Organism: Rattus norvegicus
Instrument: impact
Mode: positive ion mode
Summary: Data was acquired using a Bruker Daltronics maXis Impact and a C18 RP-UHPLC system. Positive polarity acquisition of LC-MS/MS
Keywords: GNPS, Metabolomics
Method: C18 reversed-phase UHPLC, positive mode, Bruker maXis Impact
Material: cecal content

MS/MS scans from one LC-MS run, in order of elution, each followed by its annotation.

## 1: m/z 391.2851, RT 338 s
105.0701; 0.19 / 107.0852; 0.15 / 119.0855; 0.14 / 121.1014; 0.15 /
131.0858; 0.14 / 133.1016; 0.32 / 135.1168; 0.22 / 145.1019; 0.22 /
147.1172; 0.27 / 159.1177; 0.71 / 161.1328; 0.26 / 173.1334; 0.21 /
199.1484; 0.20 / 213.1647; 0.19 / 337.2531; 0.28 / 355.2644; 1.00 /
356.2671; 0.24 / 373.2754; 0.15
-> The ion is C24H39O4+. Class: Steroids and steroid derivatives.
Annotated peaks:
- 105.0701 C8H9+
- 107.0852 C8H11+
- 119.0855 C9H11+
- 121.1014 C9H13+
- 131.0858 C10H11+
- 133.1016 C10H13+
- 135.1168 C10H15+
- 145.1019 C11H13+
- 147.1172 C11H15+
- 159.1177 C12H15+
- 161.1328 C12H17+
- 173.1334 C13H17+
- 199.1484 C15H19+
- 213.1647 C16H21+
- 337.2531 C24H33O+ (loss of 3 H2O)
- 355.2644 C24H35O2+ (loss of 2 H2O)
- 373.2754 C24H37O3+ (loss of H2O)

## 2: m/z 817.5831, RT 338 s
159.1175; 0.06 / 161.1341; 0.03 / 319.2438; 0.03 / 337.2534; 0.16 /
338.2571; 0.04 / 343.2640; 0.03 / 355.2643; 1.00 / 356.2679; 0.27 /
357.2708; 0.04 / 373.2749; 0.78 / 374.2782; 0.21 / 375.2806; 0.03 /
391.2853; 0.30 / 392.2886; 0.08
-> The ion is C48H81O10+. Class: Steroids and steroid derivatives.
Possible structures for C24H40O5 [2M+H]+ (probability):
- cholic acid, CC(CCC(=O)O)C1CCC2C3C(O)CC4CC(O)CCC4(C)C3CC(O)C12C 30%
- none of these 70%
Annotated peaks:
- 159.1175 C12H15+
- 337.2534 C24H33O+
- 355.2643 C24H35O2+
- 373.2749 C24H37O3+
- 391.2853 C24H39O4+

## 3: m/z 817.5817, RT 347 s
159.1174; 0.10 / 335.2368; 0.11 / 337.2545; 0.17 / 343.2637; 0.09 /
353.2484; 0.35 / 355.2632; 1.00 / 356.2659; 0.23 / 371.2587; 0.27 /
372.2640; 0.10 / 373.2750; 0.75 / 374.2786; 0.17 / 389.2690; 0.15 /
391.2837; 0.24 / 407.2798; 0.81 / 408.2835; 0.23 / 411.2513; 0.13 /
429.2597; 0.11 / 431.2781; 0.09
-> The ion is C48H81O10+.
Possible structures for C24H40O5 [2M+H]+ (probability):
- Muricholic acid, CC(CCC(=O)O)C1CCC2C3C(O)C(O)C4CC(O)CCC4(C)C3CCC12C 30%
- 3beta,5alpha,6beta-Trihydroxycholan-24-oic Acid, CC(CCC(=O)O)C1CCC2C3CC(O)C4(O)CC(O)CCC4(C)C3CCC12C 4%
- 1beta,3alpha,7alpha-Trihydroxy-5beta-cholan-24-oic Acid, CC(CCC(=O)O)C1CCC2C3C(O)CC4CC(O)CC(O)C4(C)C3CCC12C 3%
- none of these 63%
Annotated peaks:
- 159.1174 C12H15+
- 335.2368 C24H31O+
- 337.2545 C24H33O+
- 343.2637 C23H35O2+
- 353.2484 C24H33O2+
- 355.2632 C24H35O2+
- 371.2587 C24H35O3+
- 373.2750 C24H37O3+
- 389.2690 C24H37O4+
- 391.2837 C24H39O4+
- 407.2798 C24H39O5+
- 411.2513 C26H35O4+
- 429.2597 C33H33+
- 431.2781 C26H39O5+

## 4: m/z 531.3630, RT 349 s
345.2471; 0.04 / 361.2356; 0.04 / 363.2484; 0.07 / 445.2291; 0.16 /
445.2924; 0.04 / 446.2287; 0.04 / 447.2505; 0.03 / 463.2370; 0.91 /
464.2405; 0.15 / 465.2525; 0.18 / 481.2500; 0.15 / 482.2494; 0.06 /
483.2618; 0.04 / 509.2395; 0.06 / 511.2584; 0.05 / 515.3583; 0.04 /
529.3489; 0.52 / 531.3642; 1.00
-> No confident match or formula.

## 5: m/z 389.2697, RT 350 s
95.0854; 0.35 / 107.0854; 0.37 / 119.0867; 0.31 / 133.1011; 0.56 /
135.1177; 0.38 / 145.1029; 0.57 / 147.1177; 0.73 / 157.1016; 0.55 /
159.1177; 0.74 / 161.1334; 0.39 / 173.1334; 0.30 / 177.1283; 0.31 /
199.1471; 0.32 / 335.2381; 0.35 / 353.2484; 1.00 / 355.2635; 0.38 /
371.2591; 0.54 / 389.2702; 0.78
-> The ion is C24H37O4+. Class: Steroids and steroid derivatives.
Annotated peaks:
- 95.0854 C7H11+
- 107.0854 C8H11+
- 119.0867 C9H11+
- 133.1011 C10H13+
- 135.1177 C10H15+
- 147.1177 C11H15+
- 157.1016 C12H13+
- 159.1177 C12H15+
- 161.1334 C12H17+
- 173.1334 C13H17+
- 177.1283 C12H17O+
- 335.2381 C24H31O+ (loss of 3 H2O)
- 353.2484 C24H33O2+ (loss of 2 H2O)
- 371.2591 C24H35O3+ (loss of H2O)
- 389.2702 C24H37O4+ precursor
